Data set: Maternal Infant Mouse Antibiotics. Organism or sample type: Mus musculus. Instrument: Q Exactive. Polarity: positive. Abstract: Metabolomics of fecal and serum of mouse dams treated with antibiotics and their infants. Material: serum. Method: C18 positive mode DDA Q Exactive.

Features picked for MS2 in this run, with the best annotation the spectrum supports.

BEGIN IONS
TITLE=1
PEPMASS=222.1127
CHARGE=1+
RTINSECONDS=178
222.1126 100 precursor
205.1225 28
200.9726 11
181.1225 22
179.1260 7
178.1228 56 C11H16NO+ (CO2 lost)
165.0549 26 C9H9O3+ (C3H7N lost)
163.1119 33 C11H15O+ (CHNO2 lost)
163.0392 10 C9H7O3+ (C3H9N lost)
155.9750 10
149.0963 10 C10H13O+ (C2H3NO2 lost)
137.9643 7
137.0597 8 C8H9O2+ (C4H7NO lost)
135.0441 12 C8H7O2+ (C4H9NO lost)
121.0649 12 C8H9O+
119.0493 61 C8H7O+
93.0700 18 C7H9+
91.0544 17 C7H7+
79.0544 6 C6H7+
59.0734 6
58.0657 61 C3H8N+
57.0340 7 C3H5O+
END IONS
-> The ion is C12H16NO3+.

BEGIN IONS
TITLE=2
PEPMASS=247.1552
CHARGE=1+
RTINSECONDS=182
215.1285 11 C11H19O4+ (CH4O lost)
211.1332 46 C12H19O3+ (2 H2O lost)
205.1313 10
179.1069 100 C11H15O2+ (CH8O3 lost)
161.0964 43 C11H13O+ (CH10O4 lost)
151.1118 34 C10H15O+ (C2H8O4 lost)
137.0963 11 C9H13O+
135.0808 10 C9H11O+
134.1048 13
133.1014 84 C10H13+
125.0964 11 C8H13O+
124.0872 91
123.1169 11 C9H15+
113.0598 10 C6H9O2+
111.0806 13 C7H11O+
111.0441 12 C6H7O2+
109.0650 21 C7H9O+
101.0599 14 C5H9O2+
97.0649 14 C6H9O+
95.0856 12 C7H11+
91.0544 18 C7H7+
83.0857 23 C6H11+
END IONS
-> Ion C12H23O5+, likely [M+H]+ of C12H22O5; structure open.

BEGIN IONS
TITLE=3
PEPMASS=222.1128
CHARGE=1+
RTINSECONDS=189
222.1127 100 precursor
200.9726 14
179.1263 6
178.1228 46 C11H16NO+ (CO2 lost)
177.9565 9
165.0549 23 C9H9O3+ (C3H7N lost)
163.0392 14 C9H7O3+ (C3H9N lost)
159.9461 4
156.9828 5
155.9750 19
141.9589 7
140.9619 4
137.9643 6
137.0600 7 C8H9O2+ (C4H7NO lost)
135.0442 12 C8H7O2+ (C4H9NO lost)
121.0650 13 C8H9O+
119.0493 50 C8H7O+
93.0700 18 C7H9+
91.0543 19 C7H7+
79.0545 6 C6H7+
60.0813 6 C3H10N+
58.0657 56 C3H8N+
END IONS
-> The ion is C12H16NO3+.

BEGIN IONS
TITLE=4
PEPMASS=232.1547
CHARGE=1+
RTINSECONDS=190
217.1076 18
216.1315 16
215.1281 100 C11H19O4+ (NH3 lost)
197.1174 20 C11H17O3+ (H2O + NH3 lost)
181.1336 26
173.0810 13 C8H13O4+ (C3H9N lost)
169.1225 13 C10H17O2+ (CH5NO2 lost)
151.1120 21 C10H15O+ (CH7NO3 lost)
144.1385 40
143.0706 18 C7H11O3+ (C4H11NO lost)
133.1015 27 C10H13+ (CH9NO4 lost)
125.0963 19 C8H13O+
123.0807 14 C8H11O+
109.1014 18 C8H13+
99.0442 20 C5H7O2+
97.1014 19 C7H13+
97.0650 80 C6H9O+
95.0857 17 C7H11+
73.0288 19 C3H5O2+
69.0703 35 C5H9+
67.0546 13 C5H7+
55.0548 15 C4H7+
END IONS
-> The ion is C11H22NO4+.

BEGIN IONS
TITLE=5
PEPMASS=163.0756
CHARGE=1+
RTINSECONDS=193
163.0755 28 precursor
140.0306 2
135.9454 2
134.9624 4
126.1279 3
119.9753 7
118.9676 10
117.9596 7
116.9519 7
116.0708 18
109.9546 3
106.0370 6
105.0337 100 C7H5O+ (C3H6O lost)
93.9597 4
90.9477 4
89.0598 6
86.0966 3
73.0288 3
72.0448 2
57.0705 3
55.9349 3
55.0548 3
END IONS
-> The ion is C10H11O2+. Possibly formed in the source.

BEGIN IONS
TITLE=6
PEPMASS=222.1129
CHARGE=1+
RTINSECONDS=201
222.1128 100 precursor
200.9726 22
182.9619 7
178.1229 48 C11H16NO+ (CO2 lost)
177.9566 15
174.9931 5
165.0549 29 C9H9O3+ (C3H7N lost)
163.0391 14 C9H7O3+ (C3H9N lost)
159.9462 6
156.9828 10
155.9749 24
141.9587 7
140.9618 9
137.9643 13
135.0443 14 C8H7O2+ (C4H9NO lost)
121.0650 13 C8H9O+
119.0493 57 C8H7O+
93.0700 16 C7H9+
91.0543 17 C7H7+
79.0545 9 C6H7+
59.0735 6
58.0657 58 C3H8N+
END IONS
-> The ion is C12H16NO3+.

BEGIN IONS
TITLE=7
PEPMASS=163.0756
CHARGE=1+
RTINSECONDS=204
163.0757 28 precursor
140.9726 3
139.9651 4
135.9704 4
134.9625 4
119.9754 15
118.9674 12
117.9598 11
116.9519 16
116.0707 20
109.9547 8
106.0369 11
105.0337 100 C7H5O+ (C3H6O lost)
100.9570 6
93.9597 3
92.9518 7
90.9479 6
89.0599 4
88.0759 3
73.0288 4 C3H5O2+ (C7H6 lost)
57.0704 4
55.9350 4
END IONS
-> The ion is C10H11O2+.
Possible structures for C10H10O2 [M+H]+ (probability): Benzoylacetone, CC(=O)CC(=O)c1ccccc1 0.34; Allyl benzoate, C=CCOC(=O)c1ccccc1 0.18; something else 0.48

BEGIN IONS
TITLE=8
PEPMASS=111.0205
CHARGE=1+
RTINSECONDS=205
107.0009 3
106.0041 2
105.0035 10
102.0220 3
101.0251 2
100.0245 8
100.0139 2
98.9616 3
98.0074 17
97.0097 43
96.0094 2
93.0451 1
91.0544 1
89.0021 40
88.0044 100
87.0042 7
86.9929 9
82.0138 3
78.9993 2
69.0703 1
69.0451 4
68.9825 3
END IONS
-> Unassigned.
